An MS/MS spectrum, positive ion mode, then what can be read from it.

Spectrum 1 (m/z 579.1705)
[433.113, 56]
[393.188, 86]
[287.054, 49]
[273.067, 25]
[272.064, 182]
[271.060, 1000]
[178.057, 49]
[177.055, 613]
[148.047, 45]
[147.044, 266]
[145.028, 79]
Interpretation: Ion formula C27H31O14+; adduct and structure open. Likely class: Flavonoids. Estimated probability 1.00. It comes off at 241 s.
Peaks: 145.028: C9H5O2+; 147.044: C9H7O2+; 177.055: C10H9O3+; 271.060: C15H11O5+; 287.054: C15H11O6+; 433.113: C21H21O10+

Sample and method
Source given for the study: food metagenome
Acquired on: maXis
Study design: Grain, plant, animal-feed and complex food samples from the Global FoodOmics project were profiled by untargeted LC-MS/MS. The design is a survey of many different foods with no intervention.
Preparation in this study: Ethanol extraction of food samples; C18 reversed-phase UHPLC, Bruker maXis Impact QTOF, positive-mode data-dependent LC-MS/MS.
Food description: timothy grass pellets 32
Method: C18 RP-UHPLC, positive mode LC-MS/MS, Bruker maXis Impact
Material: Grain_mixtures_zoo_foods_other_plant
Extract: ethanol
Project: GFOP - Food - Plate22 grain complex
Repository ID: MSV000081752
